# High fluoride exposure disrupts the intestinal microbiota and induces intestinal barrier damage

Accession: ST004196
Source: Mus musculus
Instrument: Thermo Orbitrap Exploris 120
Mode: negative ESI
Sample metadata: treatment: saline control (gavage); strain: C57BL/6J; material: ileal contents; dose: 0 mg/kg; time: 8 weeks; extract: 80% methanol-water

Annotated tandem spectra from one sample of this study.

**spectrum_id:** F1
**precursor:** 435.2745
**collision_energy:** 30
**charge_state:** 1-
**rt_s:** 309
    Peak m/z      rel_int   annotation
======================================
     131.082          143
     152.995           37
     173.104          368
     349.321           74
     389.269          999  C24H37O4-
     393.311          485
     418.306           53
Assignment: The ion is C25H39O6-. Likely class: Steroids and steroid derivatives.

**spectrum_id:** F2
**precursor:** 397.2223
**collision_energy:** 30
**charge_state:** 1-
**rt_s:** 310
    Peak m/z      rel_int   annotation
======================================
      57.035           52     C3H5O-
      59.014          135    C2H3O2-
      71.014          183    C3H3O2-
      72.993           87     C2HO3-
      75.009          603    C2H3O3-
      85.029          322    C4H5O2-
      87.009          123    C3H3O3-
      89.024           45    C3H5O3-
      99.009           41    C4H3O3-
     113.024          413    C5H5O3-
     124.007          139
     129.019           46    C5H5O4-
     157.014           39    C6H5O5-
     397.222          999 C21H33O7- (precursor)
Assignment: The ion is C21H33O7-.

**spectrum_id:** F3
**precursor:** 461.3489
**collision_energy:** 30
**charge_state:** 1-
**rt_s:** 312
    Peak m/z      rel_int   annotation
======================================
     131.082          227 C5H11N2O2-
     156.078           32 C6H10N3O2-
     164.071           23
     173.104          504 C6H13N4O2-
     375.337           75 C24H43N2O-
     400.333           26
     419.327          688 C25H43N2O3-
     420.330           22
     444.322           80 C26H42N3O3-
     461.350          999 C26H45N4O3- (precursor)
Assignment: C26H45N4O3-; most likely C26H46N4O3 as [M-H]-. No structure assigned. Likely class: Carboxylic acids and derivatives.

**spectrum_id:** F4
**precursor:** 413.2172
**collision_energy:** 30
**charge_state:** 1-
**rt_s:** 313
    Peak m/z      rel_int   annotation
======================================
      59.014          155    C2H3O2-
      71.014           69    C3H3O2-
      85.029          301    C4H5O2-
      95.014           95    C5H3O2-
      99.009           95    C4H3O3-
     103.004           75    C3H3O4-
     113.024          689    C5H5O3-
     117.019           62    C4H5O4-
     129.019           56    C5H5O4-
     131.082          190
     173.092          104
     175.024           94    C6H7O6-
     193.035          115    C6H9O7-
     237.186          999  C15H25O2-
Assignment: C21H33O8-; most likely C21H34O8 as [M-H]-. No structure assigned.

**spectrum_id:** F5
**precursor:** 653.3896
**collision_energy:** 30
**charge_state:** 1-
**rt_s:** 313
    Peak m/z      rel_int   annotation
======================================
      71.014           36
      75.009           42    C2H3O3-
      85.029           80    C4H5O2-
      99.009           41    C4H3O3-
     103.004           34
     113.024          441    C5H5O3-
     175.024          214    C6H7O6-
     476.351           77
     477.358          999  C29H49O5-
     478.362           49
     571.175           52
     653.390          465 C35H57O11- (precursor)
Assignment: The ion is C35H57O11-.

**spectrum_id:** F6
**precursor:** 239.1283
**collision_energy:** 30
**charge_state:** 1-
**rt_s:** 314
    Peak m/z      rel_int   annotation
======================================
     101.061           48    C5H9O2-
     154.063          278  C8H10O3-•
     167.144           79   C11H19O-
     182.058           38
     195.139          999  C12H19O2-
Assignment: C13H19O4-; most likely C13H20O4 as [M-H]-. No structure assigned.
Chance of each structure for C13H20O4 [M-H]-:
0.07 CC(C)CC(=O)C1=C(O)C(CC(C)C)OC1=O
0.07 CC(C)(C)C(=O)C1(O)OC(=O)C=C1C(C)(C)C (in silico)
0.86 none of these

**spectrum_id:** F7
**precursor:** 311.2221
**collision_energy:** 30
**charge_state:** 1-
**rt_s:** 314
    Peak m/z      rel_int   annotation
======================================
     113.097           31    C7H13O-
     121.102           38     C9H13-
     139.113          213    C9H15O-
     155.107           32   C9H15O2-
     171.102          405   C9H15O3-
     183.101           19
     185.119           50  C10H17O3-
     193.124           33
     201.112           47  C10H17O4-
     211.134          118  C12H19O3-
     275.203           47
     293.212          605  C18H29O3-
     294.215           28
     311.222          999 C18H31O4- (precursor)
Assignment: The ion is C18H31O4-. Likely class: Fatty Acyls.

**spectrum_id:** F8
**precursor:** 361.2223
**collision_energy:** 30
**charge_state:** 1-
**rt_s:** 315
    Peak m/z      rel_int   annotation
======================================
      57.035           37     C3H5O-
      59.014           33    C2H3O2-
      71.014           44    C3H3O2-
      75.009          488    C2H3O3-
      83.014           25    C4H3O2-
      85.029          328    C4H5O2-
      95.014           54    C5H3O2-
      99.009           20    C4H3O3-
     113.024          222    C5H5O3-
     129.019           37    C5H5O4-
     157.014           32    C6H5O5-
     301.201           53  C16H29O5-
     343.211           54  C18H31O6-
     361.222          999 C18H33O7- (precursor)
Assignment: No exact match. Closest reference: Androsterone glucuronide, CC12CCC3C(CCC4CC(OC5OC(C(=O)O)C(O)C(O)C5O)CCC43C)C1CCC2=O ([M-H]- 465.2494), shifted by -104.0262 (-C7H4O). That gives C18H34O7 ([M-H]-).

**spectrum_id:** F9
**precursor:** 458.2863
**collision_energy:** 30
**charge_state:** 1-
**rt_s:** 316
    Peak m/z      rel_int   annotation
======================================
     104.035          199   C3H6NO3-
     156.077           58 C6H10N3O2-
     226.217          116  C14H28NO-
     283.238          114 C16H31N2O2-
     323.232          108 C18H31N2O3-
     341.244          127 C18H33N2O4-
     354.275           78 C19H36N3O3-
     366.275          433 C20H36N3O3-
     371.254           97 C19H35N2O5-
     384.285          131 C20H38N3O4-
     398.265          999 C20H36N3O5-
     410.266           52 C21H36N3O5-
     428.276          427 C21H38N3O6-
     458.291          188 C22H40N3O7- (precursor)
Assignment: The ion is C22H40N3O7-.

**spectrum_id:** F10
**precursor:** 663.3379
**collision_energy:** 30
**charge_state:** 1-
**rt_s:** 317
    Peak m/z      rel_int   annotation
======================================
      75.009           93    C2H3O3-
      85.029          298    C4H5O2-
      95.014           97    C5H3O2-
      99.009          142    C4H3O3-
     103.004          101    C3H3O4-
     113.024          999    C5H5O3-
     129.019          100    C5H5O4-
     175.024          249    C6H7O6-
     423.254          152  C27H35O4-
     455.279          503  C28H39O5-
     472.281          419 C28H40O6-•
     487.303          516
     573.181           96
     663.332           97 C35H51O12- (precursor)
Assignment: The ion is C35H51O12-.

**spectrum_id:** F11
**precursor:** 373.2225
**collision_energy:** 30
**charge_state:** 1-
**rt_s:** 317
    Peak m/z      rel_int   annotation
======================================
      57.035           40     C3H5O-
      59.014           46    C2H3O2-
      71.014           67    C3H3O2-
      75.009          571    C2H3O3-
      85.029          479    C4H5O2-
      95.014           83    C5H3O2-
      99.008           28    C4H3O3-
     113.024          328    C5H5O3-
     124.007           41
     129.019           41    C5H5O4-
     157.014           44    C6H5O5-
     313.199           63
     355.212           40  C19H31O6-
     373.222          999 C19H33O7- (precursor)
Assignment: The ion is C19H33O7-.

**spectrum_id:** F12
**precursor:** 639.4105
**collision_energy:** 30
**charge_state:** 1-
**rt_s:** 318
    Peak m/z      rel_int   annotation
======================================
      71.014           31    C3H3O2-
      71.047           43
      75.009           60    C2H3O3-
      85.029           93    C4H5O2-
      95.014           31    C5H3O2-
      99.009           51    C4H3O3-
     103.003           42    C3H3O4-
     113.024          481    C5H5O3-
     117.019           36    C4H5O4-
     175.024          209    C6H7O6-
     462.370          143 C29H50O4-•
     463.372          243
     514.283           34
     639.409          999 C35H59O10- (precursor)
Assignment: C35H59O10-; most likely C35H60O10 as [M-H]-. No structure assigned.

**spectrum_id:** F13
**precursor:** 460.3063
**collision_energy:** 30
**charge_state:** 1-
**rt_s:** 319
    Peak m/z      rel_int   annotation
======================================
      74.025           34   C2H4NO2-
     116.928           28
     119.050           21
     163.039           32    C9H7O3-
     173.104           17
     177.903           39
     180.066          568  C9H10NO3-
     180.087           24  C6H14NO5-
     181.071           19
     296.258           23 C18H34NO2-
     354.264          123 C20H36NO4-
     416.317          254 C26H42NO3-
     424.989           36
     460.305          999 C27H42NO5- (precursor)
Assignment: C27H42NO5-; most likely C27H43NO5 as [M-H]-. No structure assigned. Likely class: Carboxylic acids and derivatives.

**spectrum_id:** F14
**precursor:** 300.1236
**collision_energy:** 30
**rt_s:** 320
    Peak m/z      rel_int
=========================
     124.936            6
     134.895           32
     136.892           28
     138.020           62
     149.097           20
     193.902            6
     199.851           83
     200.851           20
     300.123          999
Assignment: Unassigned.

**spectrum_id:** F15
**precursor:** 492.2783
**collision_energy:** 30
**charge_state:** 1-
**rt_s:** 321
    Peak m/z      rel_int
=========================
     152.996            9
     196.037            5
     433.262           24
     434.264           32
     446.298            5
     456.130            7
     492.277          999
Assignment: Not annotated.

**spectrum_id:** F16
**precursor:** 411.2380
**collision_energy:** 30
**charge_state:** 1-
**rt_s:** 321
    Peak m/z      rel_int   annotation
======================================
      59.014          134    C2H3O2-
      71.014          238    C3H3O2-
      75.009          647    C2H3O3-
      85.029          372    C4H5O2-
      87.009          121    C3H3O3-
      89.024           50    C3H5O3-
     101.941           79
     113.024          406    C5H5O3-
     116.929           86
     351.216           54  C20H31O5-
     367.187           71
     385.198          231
     393.231           47
     411.238          999 C22H35O7- (precursor)
Assignment: C22H35O7-; most likely C22H36O7 as [M-H]-. No structure assigned.

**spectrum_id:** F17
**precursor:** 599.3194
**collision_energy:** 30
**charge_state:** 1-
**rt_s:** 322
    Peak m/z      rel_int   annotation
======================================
     152.996          308   C3H6O5P-
     241.012          280  C6H10O8P-
     283.263          521  C18H35O2-
     303.233           33
     315.048          252 C9H16O10P-
     419.256          113 C21H40O6P-
     599.319          999 C27H52O12P- (precursor)
Assignment: Level 3: LPI 18:0 | C27H53O12P | [M-H]-.

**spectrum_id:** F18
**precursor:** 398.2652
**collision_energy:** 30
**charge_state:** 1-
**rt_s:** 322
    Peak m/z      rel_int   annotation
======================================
      70.030           31
      73.041           61   C2H5N2O-
      96.009          286   C4H2NO2-
     114.019          426   C4H4NO3-
     131.046          176  C4H7N2O3-
     283.238          999 C16H31N2O2-
     380.254           47 C20H34N3O4-
     398.265          326 C20H36N3O5- (precursor)
Assignment: The ion is C20H36N3O5-. Likely class: Carboxylic acids and derivatives.

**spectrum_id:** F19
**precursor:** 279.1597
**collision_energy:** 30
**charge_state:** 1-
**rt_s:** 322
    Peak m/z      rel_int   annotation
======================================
      72.993          107     C2HO3-
      96.960           42
     134.894          163
     136.892           78
     179.108           25  C11H15O2-
     233.154          522  C15H21O2-
     234.159           21
     235.170          107  C15H23O2-
     241.793          119
     242.793           64
     243.790          261
     261.149          377  C16H21O3-
     261.184           30
     279.160          999 C16H23O4- (precursor)
Assignment: The ion is C16H23O4-.

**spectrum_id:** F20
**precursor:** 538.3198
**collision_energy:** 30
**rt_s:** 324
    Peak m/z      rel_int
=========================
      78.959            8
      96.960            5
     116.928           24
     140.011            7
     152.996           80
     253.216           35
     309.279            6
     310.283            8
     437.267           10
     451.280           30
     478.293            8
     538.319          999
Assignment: Unassigned.

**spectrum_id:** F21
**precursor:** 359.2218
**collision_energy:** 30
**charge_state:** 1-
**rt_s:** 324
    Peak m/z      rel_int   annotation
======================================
      57.035           50     C3H5O-
      59.014           76    C2H3O2-
      83.050           36     C5H7O-
      97.029           69    C5H5O2-
      97.066           48     C6H9O-
     100.933           67
     107.086           40     C8H11-
     121.102           46     C9H13-
     133.103           50    C10H13-
     147.118           36    C11H15-
     193.123          110  C12H17O2-
     215.180           53    C16H23-
     341.212          116  C22H29O3-
     359.222          999 C22H31O4- (precursor)
Assignment: C22H31O4-; most likely C22H32O4 as [M-H]-. No structure assigned.

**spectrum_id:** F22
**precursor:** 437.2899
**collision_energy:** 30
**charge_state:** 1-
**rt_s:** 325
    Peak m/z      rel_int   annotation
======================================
     152.995           38
     391.284          999  C24H39O4-
     392.288           46
Assignment: The ion is C25H41O6-. Likely class: Steroids and steroid derivatives.

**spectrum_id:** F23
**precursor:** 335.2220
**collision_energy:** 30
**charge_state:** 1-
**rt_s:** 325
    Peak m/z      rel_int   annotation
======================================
      57.034          217     C3H5O-
      59.014          459    C2H3O2-
     113.097          254    C7H13O-
     121.102          231     C9H13-
     139.113          228    C9H15O-
     165.128          447   C11H17O-
     167.107          585  C10H15O2-
     173.134          217    C13H17-
     181.123          270  C11H17O2-
     191.107          300  C12H15O2-
     193.123          826  C12H17O2-
     209.118          999  C12H17O3-
     255.211          497    C19H27-
     273.222          270   C19H29O-
Assignment: The ion is C20H31O4-. Likely class: Fatty Acyls.

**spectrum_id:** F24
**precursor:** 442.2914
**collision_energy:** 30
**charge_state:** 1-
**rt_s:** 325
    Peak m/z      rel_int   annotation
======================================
      74.025           68   C2H4NO2-
     113.035           31
     131.046           33
     144.078          164 C5H10N3O2-
     160.842          158
     226.218          119  C14H28NO-
     283.239          154 C16H31N2O2-
     323.232           34
     341.245           73 C18H33N2O4-
     354.275          174 C19H36N3O3-
     380.293           71
     398.265          999 C20H36N3O5-
     412.281           65 C21H38N3O5-
     442.292           52 C22H40N3O6- (precursor)
Assignment: C22H40N3O6-; most likely C22H41N3O6 as [M-H]-. No structure assigned.

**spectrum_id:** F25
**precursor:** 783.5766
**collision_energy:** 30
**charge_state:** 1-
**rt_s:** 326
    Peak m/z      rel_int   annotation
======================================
     391.284          999  C24H39O4-
     392.287           43
Assignment: The ion is C48H79O8-. Likely class: Steroids and steroid derivatives.

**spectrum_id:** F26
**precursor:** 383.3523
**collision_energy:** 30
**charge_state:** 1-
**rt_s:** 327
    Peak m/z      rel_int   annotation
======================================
      59.014            7    C2H3O2-
      79.056            6
     116.929           10
     118.927            7
     124.937           11
     257.041            6
     337.347          110   C23H45O-
     339.185            8
     358.182            9
     365.170            7
     383.352          999 C24H47O3- (precursor)
Assignment: The ion is C24H47O3-. Likely class: Fatty Acyls.

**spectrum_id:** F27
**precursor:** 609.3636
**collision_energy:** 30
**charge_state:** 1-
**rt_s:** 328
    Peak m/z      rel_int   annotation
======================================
      75.009           92    C2H3O3-
      85.029          198    C4H5O2-
      95.014           61    C5H3O2-
      99.009           96    C4H3O3-
     103.003           74    C3H3O4-
     113.024          999    C5H5O3-
     117.019           54    C4H5O4-
     129.019           42    C5H5O4-
     152.996           44
     175.024          350    C6H7O6-
     433.331          756  C27H45O4-
     434.331           48
     591.352           61  C33H51O9-
     609.363          915 C33H53O10- (precursor)
Assignment: The ion is C33H53O10-.

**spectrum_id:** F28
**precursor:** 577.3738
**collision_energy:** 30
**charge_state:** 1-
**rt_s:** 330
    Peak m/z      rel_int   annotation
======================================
      75.009           57    C2H3O3-
      85.029           31    C4H5O2-
     113.024           44    C5H5O3-
     157.014           10    C6H5O5-
     175.024            7    C6H7O6-
     559.363           15  C33H51O7-
     577.373          999 C33H53O8- (precursor)
Assignment: C33H53O8-; most likely C33H54O8 as [M-H]-. No structure assigned.
Chance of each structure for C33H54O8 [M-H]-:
0.05 CC(C)CC(=O)CC(C)C1CCC2C3CCC4CC(OC5OC(C(=O)O)C(O)C(O)C5O)CCC4(C)C3CCC12C
0.05 CC(CCCC(C)(C)O)C1CCC2C3CC=C4CC(OC5OC(C(=O)O)C(O)C(O)C5O)CCC4(C)C3CCC12C (in silico)
0.90 none of these

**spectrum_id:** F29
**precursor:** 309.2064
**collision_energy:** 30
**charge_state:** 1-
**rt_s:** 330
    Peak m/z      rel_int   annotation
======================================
      83.050          122     C5H7O-
     137.097          298    C9H13O-
     153.092           56   C9H13O2-
     155.108          390   C9H15O2-
     171.102          332   C9H15O3-
     193.122          219  C12H17O2-
     199.851           97
     209.118          118  C12H17O3-
     211.133           71  C12H19O3-
     247.206          149   C17H27O-
     263.200           87
     265.216           95  C17H29O2-
     291.196          999  C18H27O3-
     309.208          468 C18H29O4- (precursor)
Assignment: The ion is C18H29O4-. Likely class: Fatty Acyls.

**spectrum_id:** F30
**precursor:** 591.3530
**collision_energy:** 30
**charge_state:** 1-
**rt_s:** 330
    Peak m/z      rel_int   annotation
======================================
      71.014           54    C3H3O2-
      75.009           32
      85.029          155    C4H5O2-
      95.014           59    C5H3O2-
      99.009           49    C4H3O3-
     103.004           47    C3H3O4-
     113.024          606    C5H5O3-
     117.019           32
     175.024          185    C6H7O6-
     200.858          185
     415.320          999  C27H43O3-
     416.325           43
     545.129           45
     591.353           45 C33H51O9- (precursor)
Assignment: C33H51O9-; most likely C33H52O9 as [M-H]-. No structure assigned.
